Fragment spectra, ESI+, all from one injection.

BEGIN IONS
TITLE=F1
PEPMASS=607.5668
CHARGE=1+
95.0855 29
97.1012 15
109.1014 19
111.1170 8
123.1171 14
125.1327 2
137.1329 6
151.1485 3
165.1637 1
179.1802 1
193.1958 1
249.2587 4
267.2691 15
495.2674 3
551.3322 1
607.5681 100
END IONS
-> Composition C39H75O4+; not identified further. Likely class: Glycerolipids. It comes off at 25.1 min.

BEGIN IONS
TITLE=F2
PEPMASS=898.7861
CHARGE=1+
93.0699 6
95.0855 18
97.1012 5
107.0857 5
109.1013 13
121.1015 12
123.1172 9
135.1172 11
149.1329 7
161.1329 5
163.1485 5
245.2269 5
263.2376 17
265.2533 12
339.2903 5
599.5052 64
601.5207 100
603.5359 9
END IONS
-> [M+NH4]+ of TG 54:5, C57H100O6 (rule-based lipid annotation). It comes off at 27.2 min.

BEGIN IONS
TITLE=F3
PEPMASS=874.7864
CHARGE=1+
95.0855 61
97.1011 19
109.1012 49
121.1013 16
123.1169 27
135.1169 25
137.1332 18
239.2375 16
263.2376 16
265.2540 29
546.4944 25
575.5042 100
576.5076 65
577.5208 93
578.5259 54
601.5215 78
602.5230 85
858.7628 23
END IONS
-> [M+NH4]+ of TG 52:3, C55H100O6 (rule-based lipid annotation). Sum composition; the individual chains are not resolved. It comes off at 27.6 min.

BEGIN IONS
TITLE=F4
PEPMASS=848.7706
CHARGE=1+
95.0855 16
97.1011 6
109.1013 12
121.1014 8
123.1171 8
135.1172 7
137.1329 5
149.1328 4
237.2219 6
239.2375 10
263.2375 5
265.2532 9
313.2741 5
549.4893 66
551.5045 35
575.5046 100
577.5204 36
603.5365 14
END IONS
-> [M+NH4]+ of TG 50:2, C53H98O6 (rule-based lipid annotation). Sum composition; the individual chains are not resolved. It comes off at 27.6 min.

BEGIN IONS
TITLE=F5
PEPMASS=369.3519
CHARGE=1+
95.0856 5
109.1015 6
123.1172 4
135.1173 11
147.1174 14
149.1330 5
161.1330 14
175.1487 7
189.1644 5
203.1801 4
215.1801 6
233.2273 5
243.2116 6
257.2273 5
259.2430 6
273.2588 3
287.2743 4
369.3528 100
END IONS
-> Composition C27H45+; not identified further. Likely class: Steroids and steroid derivatives. It comes off at 27.7 min.

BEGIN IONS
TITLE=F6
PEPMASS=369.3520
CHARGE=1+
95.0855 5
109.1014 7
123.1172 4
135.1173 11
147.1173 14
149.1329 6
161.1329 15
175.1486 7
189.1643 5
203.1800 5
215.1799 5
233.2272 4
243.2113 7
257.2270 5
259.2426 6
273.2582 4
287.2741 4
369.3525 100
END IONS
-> Composition C27H45+; not identified further. Likely class: Steroids and steroid derivatives. It comes off at 27.8 min.

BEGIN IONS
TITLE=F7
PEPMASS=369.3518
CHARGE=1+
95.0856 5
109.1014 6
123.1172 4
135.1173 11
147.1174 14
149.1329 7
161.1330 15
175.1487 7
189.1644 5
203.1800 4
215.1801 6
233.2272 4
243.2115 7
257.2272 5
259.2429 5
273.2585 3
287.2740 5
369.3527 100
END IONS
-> Composition C27H45+; not identified further. Likely class: Steroids and steroid derivatives. It comes off at 28.0 min.

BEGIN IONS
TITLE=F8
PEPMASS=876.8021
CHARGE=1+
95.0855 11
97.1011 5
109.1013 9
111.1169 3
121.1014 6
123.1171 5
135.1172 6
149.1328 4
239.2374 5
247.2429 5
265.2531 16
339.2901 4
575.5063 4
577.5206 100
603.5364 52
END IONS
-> triacylglycerol; TG 52:2; C55H102O6; [M+NH4]+. Only the total of carbons and double bonds is known. It comes off at 28.0 min.

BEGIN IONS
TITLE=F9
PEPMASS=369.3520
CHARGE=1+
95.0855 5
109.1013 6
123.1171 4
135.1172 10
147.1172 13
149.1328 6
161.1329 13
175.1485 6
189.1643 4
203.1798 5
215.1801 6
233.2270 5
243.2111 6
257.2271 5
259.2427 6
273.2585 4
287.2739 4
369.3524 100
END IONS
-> Composition C27H45+; not identified further. Likely class: Steroids and steroid derivatives. It comes off at 28.2 min.

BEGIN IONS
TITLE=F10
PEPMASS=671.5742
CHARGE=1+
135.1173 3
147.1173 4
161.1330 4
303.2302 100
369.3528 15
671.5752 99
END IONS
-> C45H76O2, [M+Na]+: CE 18:2 or an isomer (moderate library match). The chain is known only by its carbons and double bonds. Class: cholesteryl ester. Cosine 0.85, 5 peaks. It comes off at 28.4 min.

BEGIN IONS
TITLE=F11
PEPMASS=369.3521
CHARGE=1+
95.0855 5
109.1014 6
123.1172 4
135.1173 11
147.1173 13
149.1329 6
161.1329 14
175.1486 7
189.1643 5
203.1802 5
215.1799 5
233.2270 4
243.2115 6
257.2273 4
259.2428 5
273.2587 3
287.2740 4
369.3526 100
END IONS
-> Composition C27H45+; not identified further. Likely class: Steroids and steroid derivatives. It comes off at 28.5 min.

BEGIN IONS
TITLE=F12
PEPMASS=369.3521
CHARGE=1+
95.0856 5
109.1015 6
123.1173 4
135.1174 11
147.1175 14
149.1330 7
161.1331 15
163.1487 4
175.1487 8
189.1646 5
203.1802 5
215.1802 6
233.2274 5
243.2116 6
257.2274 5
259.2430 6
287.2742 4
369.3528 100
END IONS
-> Composition C27H45+; not identified further. Likely class: Steroids and steroid derivatives. It comes off at 28.8 min.

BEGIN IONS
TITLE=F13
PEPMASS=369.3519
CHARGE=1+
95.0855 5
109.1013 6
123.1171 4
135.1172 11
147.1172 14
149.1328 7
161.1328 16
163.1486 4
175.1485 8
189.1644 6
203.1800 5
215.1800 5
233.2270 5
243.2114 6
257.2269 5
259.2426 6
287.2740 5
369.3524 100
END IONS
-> Composition C27H45+; not identified further. Likely class: Steroids and steroid derivatives. It comes off at 29.0 min.

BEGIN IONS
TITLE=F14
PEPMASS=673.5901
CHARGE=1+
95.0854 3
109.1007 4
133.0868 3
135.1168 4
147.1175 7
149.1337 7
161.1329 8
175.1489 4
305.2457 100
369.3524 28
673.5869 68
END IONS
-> Likely formula C45H78O2 ([M+Na]+, ion C45H78NaO2+). Likely class: Steroids and steroid derivatives. It comes off at 29.1 min.

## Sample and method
MS platform: LTQ Velos ETD
This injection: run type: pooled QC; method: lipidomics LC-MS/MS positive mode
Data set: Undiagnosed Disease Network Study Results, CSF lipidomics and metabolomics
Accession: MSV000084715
